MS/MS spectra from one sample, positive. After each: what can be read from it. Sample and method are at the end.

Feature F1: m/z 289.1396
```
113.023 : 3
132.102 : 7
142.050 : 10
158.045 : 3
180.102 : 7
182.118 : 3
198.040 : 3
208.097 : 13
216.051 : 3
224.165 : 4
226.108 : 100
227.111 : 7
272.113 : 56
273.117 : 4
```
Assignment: Composition C12H21N2O6+; not identified further. Class: Carboxylic acids and derivatives. It comes off at 252 s.

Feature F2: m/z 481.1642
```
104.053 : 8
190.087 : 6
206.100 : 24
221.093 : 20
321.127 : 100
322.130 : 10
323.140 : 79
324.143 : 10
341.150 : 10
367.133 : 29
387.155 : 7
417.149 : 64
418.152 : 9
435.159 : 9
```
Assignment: Ion C22H29N2O8S+, likely [M+H]+ of C22H28N2O8S; structure open. It comes off at 229 s.

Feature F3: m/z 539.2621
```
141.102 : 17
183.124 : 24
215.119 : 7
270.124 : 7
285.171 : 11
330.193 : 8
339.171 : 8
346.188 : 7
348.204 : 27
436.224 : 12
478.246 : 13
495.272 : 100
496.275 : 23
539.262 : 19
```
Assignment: Ion C27H35N6O6+, likely [M+H]+ of C27H34N6O6; structure open. Class: Carboxylic acids and derivatives. It comes off at 213 s.

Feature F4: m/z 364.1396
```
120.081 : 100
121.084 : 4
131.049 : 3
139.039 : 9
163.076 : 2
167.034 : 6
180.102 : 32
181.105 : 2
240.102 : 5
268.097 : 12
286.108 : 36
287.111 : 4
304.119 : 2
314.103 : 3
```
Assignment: Ion C18H22NO7+, likely [M+H]+ of C18H21NO7; structure open. Class: Carboxylic acids and derivatives. It comes off at 234 s.

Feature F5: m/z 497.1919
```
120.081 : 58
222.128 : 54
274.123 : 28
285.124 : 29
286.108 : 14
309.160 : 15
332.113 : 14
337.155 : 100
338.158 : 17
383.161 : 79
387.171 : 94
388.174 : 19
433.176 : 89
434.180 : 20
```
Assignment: Composition C26H29N2O8+; not identified further. Class: Carboxylic acids and derivatives. It comes off at 266 s.

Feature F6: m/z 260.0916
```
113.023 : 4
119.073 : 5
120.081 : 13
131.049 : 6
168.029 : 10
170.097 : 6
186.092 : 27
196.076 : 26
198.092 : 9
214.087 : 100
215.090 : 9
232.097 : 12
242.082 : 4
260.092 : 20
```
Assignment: Composition C14H14NO4+; not identified further. Class: Carboxylic acids and derivatives. It comes off at 256 s.

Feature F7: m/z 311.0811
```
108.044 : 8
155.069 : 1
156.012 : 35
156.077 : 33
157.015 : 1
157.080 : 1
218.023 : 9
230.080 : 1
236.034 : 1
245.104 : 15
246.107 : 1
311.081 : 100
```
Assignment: Level 2: Sulfadimethoxine | C12H14N4O4S | [M+H]+ | c1(NS(=O)(=O)c2ccc(N)cc2)cc(OC)nc(OC)n1. Belongs to Benzenoids > Benzene and substituted derivatives. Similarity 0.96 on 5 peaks. It comes off at 229 s.

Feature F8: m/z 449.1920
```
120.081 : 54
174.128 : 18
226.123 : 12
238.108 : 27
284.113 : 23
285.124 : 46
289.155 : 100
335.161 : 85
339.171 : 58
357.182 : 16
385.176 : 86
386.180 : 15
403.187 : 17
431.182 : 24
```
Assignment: Ion C22H29N2O8+, likely [M+H]+ of C22H28N2O8; structure open. It comes off at 251 s.

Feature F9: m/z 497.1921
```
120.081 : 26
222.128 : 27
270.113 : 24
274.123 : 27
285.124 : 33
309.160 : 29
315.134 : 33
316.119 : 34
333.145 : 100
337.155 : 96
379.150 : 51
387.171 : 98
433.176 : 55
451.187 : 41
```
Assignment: Composition C26H29N2O8+; not identified further. Class: Carboxylic acids and derivatives. It comes off at 240 s.

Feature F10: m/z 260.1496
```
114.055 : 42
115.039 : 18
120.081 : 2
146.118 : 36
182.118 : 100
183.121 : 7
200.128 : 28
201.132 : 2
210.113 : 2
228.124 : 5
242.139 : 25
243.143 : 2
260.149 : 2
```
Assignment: Ion C12H22NO5+, likely [M+H]+ of C12H21NO5; structure open. Class: Carboxylic acids and derivatives. It comes off at 221 s.
Possible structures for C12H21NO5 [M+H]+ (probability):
- CCC(C)C(NC(=O)CCCC(=O)O)C(=O)OC: 0.29
- COC(=O)C(CC(C)C)NC(=O)CCCC(=O)O: 0.11
- other: 0.60

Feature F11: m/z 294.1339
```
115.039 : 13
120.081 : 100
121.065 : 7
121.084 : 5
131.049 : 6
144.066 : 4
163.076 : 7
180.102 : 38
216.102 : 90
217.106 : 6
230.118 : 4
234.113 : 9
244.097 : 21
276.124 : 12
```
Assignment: Ion C15H20NO5+, likely [M+H]+ of C15H19NO5; structure open. Class: Carboxylic acids and derivatives. It comes off at 229 s.
Possible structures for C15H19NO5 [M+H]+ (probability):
- COC(=O)C(Cc1ccccc1)NC(=O)CC(C)C(=O)O: 0.06
- COC(=O)C(Cc1ccccc1)NC(=O)CCCC(=O)O: 0.05
- COC(=O)C(Cc1ccccc1)NC(=O)C(C)CC(=O)O: 0.05
- other: 0.84

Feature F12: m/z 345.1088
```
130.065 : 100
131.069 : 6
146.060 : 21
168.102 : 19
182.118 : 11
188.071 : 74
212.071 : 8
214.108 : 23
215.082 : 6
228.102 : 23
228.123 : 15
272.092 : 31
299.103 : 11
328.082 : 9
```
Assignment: Ion C17H17N2O6+, likely [M+H]+ of C17H16N2O6; structure open. It comes off at 215 s.

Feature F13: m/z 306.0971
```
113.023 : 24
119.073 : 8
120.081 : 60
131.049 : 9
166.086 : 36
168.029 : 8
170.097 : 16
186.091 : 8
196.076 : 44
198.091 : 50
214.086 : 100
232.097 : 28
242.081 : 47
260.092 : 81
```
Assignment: Composition C15H16NO6+; not identified further. Class: Carboxylic acids and derivatives. It comes off at 256 s.

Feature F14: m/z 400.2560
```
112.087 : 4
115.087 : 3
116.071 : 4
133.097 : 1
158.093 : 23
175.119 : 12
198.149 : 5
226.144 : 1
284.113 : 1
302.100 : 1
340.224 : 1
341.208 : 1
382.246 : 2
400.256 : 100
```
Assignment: Ion C18H34N5O5+, likely [M+H]+ of C18H33N5O5; structure open. Class: Carboxylic acids and derivatives. It comes off at 226 s.

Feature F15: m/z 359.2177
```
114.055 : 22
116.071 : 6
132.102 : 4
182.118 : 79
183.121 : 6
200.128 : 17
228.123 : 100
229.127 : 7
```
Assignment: Ion C17H31N2O6+, likely [M+H]+ of C17H30N2O6; structure open. Class: Carboxylic acids and derivatives. It comes off at 237 s.

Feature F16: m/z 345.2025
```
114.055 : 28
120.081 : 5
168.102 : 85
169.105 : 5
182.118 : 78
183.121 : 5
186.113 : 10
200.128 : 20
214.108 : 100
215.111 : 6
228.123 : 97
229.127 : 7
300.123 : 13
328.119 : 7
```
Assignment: Ion C16H29N2O6+, likely [M+H]+ of C16H28N2O6; structure open. Class: Carboxylic acids and derivatives. It comes off at 235 s.

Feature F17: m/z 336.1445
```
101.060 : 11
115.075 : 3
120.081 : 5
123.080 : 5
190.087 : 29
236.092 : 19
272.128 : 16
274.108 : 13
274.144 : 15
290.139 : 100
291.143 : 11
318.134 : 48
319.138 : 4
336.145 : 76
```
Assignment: Ion C17H22NO6+, likely [M+H]+ of C17H21NO6; structure open. It comes off at 230 s.

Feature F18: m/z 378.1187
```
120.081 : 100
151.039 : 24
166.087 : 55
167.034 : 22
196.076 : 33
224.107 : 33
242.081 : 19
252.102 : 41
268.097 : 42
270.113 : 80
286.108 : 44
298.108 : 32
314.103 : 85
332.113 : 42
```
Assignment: Composition C18H20NO8+; not identified further. Class: Carboxylic acids and derivatives. It comes off at 236 s.

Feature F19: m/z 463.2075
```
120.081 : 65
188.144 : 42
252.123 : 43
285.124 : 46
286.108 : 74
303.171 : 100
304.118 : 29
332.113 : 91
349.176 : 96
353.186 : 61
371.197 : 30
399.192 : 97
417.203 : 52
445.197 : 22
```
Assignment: Ion C23H31N2O8+, likely [M+H]+ of C23H30N2O8; structure open. Class: Carboxylic acids and derivatives. It comes off at 255 s.

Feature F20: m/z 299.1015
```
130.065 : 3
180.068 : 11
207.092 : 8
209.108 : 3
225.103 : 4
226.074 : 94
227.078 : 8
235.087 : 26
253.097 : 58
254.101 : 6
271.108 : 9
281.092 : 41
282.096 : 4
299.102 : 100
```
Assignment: Ion C16H15N2O4+, likely [M+H]+ of C16H14N2O4; structure open. Class: Harmala alkaloids. It comes off at 255 s.
Possible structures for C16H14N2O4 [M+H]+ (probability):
- CC(Cc1nc(C(=O)O)cc2c1[nH]c1ccccc12)C(=O)O (in silico): 0.15
- O=C(O)CCCc1nc(C(=O)O)cc2c1[nH]c1ccccc12 (in silico): 0.03
- other: 0.82

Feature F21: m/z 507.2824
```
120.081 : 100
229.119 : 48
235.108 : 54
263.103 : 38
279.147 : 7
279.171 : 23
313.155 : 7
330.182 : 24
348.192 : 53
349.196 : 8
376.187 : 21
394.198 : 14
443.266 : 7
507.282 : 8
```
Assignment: Ion C25H39N4O7+, likely [M+H]+ of C25H38N4O7; structure open. Class: Polypeptides. It comes off at 212 s.

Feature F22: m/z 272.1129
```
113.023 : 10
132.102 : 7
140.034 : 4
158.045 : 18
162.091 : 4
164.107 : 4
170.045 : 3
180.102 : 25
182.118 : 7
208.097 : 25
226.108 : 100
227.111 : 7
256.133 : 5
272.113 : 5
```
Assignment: Composition C12H18NO6+; not identified further. Class: Carboxylic acids and derivatives. It comes off at 247 s.

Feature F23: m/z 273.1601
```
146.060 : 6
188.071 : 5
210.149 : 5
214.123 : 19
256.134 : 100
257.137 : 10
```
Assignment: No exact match. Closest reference: Tryptophan butyl ester, CCCCOC(=O)C(N)Cc1c[nH]c2ccccc12 ([M+H]+ 261.1598), shifted by +12.0000 (+C). That gives C16H20N2O2 ([M+H]+). The formula is firmer than the structure. It comes off at 244 s.

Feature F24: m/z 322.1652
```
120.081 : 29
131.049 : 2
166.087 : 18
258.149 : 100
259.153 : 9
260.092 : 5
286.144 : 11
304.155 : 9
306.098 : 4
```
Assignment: Ion C17H24NO5+, likely [M+H]+ of C17H23NO5; structure open. Class: Carboxylic acids and derivatives. It comes off at 267 s.

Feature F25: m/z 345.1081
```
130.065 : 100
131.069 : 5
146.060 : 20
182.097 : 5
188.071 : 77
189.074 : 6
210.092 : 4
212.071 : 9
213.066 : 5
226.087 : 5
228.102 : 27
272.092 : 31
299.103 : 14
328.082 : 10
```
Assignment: Composition C17H17N2O6+; not identified further. It comes off at 258 s.

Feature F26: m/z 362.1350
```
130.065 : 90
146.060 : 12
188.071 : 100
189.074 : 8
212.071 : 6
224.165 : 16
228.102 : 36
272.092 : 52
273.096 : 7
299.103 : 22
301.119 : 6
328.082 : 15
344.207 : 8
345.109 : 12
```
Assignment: Composition C17H20N3O6+; not identified further. It comes off at 258 s.

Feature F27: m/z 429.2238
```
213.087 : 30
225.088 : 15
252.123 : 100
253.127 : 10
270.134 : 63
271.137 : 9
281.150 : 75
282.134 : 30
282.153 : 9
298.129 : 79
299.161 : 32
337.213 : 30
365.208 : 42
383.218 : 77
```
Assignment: Ion C20H33N2O8+, likely [M+H]+ of C20H32N2O8; structure open. Class: Carboxylic acids and derivatives. It comes off at 239 s.

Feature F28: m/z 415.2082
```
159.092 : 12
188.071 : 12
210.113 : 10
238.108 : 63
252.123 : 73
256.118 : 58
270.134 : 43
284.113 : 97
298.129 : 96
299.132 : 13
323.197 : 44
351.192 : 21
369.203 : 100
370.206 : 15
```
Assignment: Ion C19H31N2O8+, likely [M+H]+ of C19H30N2O8; structure open. It comes off at 227 s.

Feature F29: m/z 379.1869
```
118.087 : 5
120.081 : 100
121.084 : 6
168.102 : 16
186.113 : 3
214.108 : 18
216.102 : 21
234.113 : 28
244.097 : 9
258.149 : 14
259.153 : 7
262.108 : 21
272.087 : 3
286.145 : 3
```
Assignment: Ion C19H27N2O6+, likely [M+H]+ of C19H26N2O6; structure open. Class: Carboxylic acids and derivatives. It comes off at 253 s.

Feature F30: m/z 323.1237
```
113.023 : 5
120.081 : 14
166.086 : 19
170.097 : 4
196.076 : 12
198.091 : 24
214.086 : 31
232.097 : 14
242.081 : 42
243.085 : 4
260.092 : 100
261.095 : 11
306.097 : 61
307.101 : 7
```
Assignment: Composition C15H19N2O6+; not identified further. Class: Carboxylic acids and derivatives. It comes off at 256 s.

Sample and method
Organism or sample type: Streptomyces sp. OK228
MS platform: Q Exactive
Medium: R2A
Extract: methanol-water (1:1)
Method: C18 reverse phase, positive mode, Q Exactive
Material: culture supernatant
Strain: Streptomyces sp. OK228
Title: Populus trees 153 microbial isolates
Tags: Populus tree, Plant-microbiome
